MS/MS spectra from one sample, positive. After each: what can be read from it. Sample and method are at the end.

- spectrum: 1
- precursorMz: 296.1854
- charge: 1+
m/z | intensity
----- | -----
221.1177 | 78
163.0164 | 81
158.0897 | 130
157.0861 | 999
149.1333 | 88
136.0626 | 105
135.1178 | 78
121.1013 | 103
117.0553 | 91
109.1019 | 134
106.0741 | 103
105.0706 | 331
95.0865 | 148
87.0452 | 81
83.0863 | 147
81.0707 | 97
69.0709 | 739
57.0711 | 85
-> Ion C16H26NO4+, likely [M+NH4]+ of C16H22O4; structure open. Estimated probability 0.94. Retention time: 13.3 min.
Peaks: m/z 57.0711 C4H9+; m/z 69.0709 C5H9+; m/z 81.0707 C6H9+; m/z 83.0863 C6H11+; m/z 87.0452 C4H7O2+; m/z 95.0865 C7H11+; m/z 105.0706 C8H9+ loss of C8H17NO4; m/z 109.1019 C8H13+ loss of C8H13NO4; m/z 117.0553 C5H9O3+ loss of C11H17NO; m/z 121.1013 C9H13+ loss of C7H13NO4; m/z 135.1178 C10H15+ loss of C6H11NO4; m/z 149.1333 C11H17+ loss of C5H9NO4; m/z 157.0861 C8H13O3+ loss of C8H13NO; m/z 221.1177 C13H17O3+ loss of C3H9NO

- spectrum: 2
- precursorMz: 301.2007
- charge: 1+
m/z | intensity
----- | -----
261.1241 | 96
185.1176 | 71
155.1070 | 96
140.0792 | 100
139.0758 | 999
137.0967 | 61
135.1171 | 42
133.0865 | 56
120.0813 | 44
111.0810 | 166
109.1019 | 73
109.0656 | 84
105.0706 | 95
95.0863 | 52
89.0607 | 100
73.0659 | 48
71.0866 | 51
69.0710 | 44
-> The ion is C16H29O5+. Estimated probability 0.99. Retention time: 13.3 min.
Peaks: m/z 69.0710 C5H9+; m/z 71.0866 C5H11+; m/z 73.0659 C4H9O+; m/z 89.0607 C4H9O2+; m/z 95.0863 C7H11+; m/z 105.0706 C8H9+ loss of C8H20O5; m/z 109.0656 C7H9O+ loss of C9H20O4; m/z 109.1019 C8H13+ loss of C8H16O5; m/z 111.0810 C7H11O+ loss of C9H18O4; m/z 133.0865 C6H13O3+ loss of C10H16O2; m/z 135.1171 C10H15+ loss of C6H14O5; m/z 137.0967 C9H13O+ loss of C7H16O4; m/z 139.0758 C8H11O2+ loss of C8H18O3; m/z 155.1070 C9H15O2+ loss of C7H14O3; m/z 185.1176 C10H17O3+ loss of C6H12O2

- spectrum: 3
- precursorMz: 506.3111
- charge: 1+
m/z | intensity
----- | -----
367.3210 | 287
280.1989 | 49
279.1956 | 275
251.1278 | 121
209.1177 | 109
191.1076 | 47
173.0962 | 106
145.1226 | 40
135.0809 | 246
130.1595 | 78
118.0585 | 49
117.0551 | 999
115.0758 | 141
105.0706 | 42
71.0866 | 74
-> Ion C28H44NO7+, likely [M+NH4]+ of C28H40O7; structure open. Estimated probability 0.97. Retention time: 13.4 min.
Peaks: m/z 71.0866 C5H11+; m/z 105.0706 C8H9+; m/z 115.0758 C6H11O2+; m/z 117.0551 C5H9O3+; m/z 135.0809 C9H11O+; m/z 145.1226 C8H17O2+; m/z 173.0962 C12H13O+; m/z 191.1076 C12H15O2+; m/z 209.1177 C12H17O3+; m/z 251.1278 C14H19O4+; m/z 279.1956 C17H27O3+

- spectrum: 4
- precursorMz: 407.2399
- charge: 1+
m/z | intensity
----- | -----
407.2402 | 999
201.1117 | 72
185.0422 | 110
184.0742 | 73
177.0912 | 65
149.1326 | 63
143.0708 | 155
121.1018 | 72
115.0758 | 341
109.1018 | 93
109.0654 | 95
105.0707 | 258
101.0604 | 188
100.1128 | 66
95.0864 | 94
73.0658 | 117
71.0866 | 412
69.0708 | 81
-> Ion C21H36NaO6+, likely [M+Na]+ of C21H36O6; structure open. Estimated probability 0.95. Retention time: 13.4 min.
Peaks: m/z 69.0708 C5H9+; m/z 71.0866 C5H11+; m/z 73.0658 C4H9O+; m/z 95.0864 C7H11+; m/z 101.0604 C5H9O2+; m/z 105.0707 C8H9+; m/z 109.0654 C7H9O+; m/z 109.1018 C8H13+; m/z 115.0758 C6H11O2+; m/z 121.1018 C9H13+; m/z 149.1326 C11H17+; m/z 177.0912 C11H13O2+; m/z 184.0742 C9H12O4+•; m/z 185.0422 C6H10NaO5+; m/z 407.2402 C21H36NaO6+ precursor

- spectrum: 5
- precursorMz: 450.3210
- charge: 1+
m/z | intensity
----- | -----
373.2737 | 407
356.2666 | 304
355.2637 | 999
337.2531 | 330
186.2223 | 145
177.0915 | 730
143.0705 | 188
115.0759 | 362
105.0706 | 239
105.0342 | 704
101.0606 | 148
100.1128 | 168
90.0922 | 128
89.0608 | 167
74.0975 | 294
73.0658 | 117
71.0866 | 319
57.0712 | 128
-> The ion is C26H44NO5+. Estimated probability 0.93. Retention time: 13.4 min.
Peaks: m/z 71.0866 C5H11+; m/z 73.0658 C4H9O+; m/z 101.0606 C5H9O2+; m/z 105.0342 C7H5O+; m/z 105.0706 C8H9+; m/z 115.0759 C6H11O2+; m/z 177.0915 C11H13O2+; m/z 186.2223 C12H28N+; m/z 337.2531 C24H33O+ loss of C2H11NO4; m/z 355.2637 C24H35O2+ loss of C2H9NO3; m/z 373.2737 C24H37O3+ loss of C2H7NO2

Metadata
Source: Fusarium fujikuroi
Instrument: Q Exactive
Study design: Fusarium fujikuroi was grown in high- or low-nitrogen ICI medium, with or without conditioned medium from Ralstonia solanacearum GMI1000 or its ralsolamycin-deficient ΔrmyA mutant. The study asks how the bacterial lipopeptide ralsolamycin changes fungal secondary metabolite production.
Sample: material: culture extract; treatment: unconditioned medium control; medium: high-nitrogen ICI medium (60 mM NH4NO3)
Title: Fusarium
Repository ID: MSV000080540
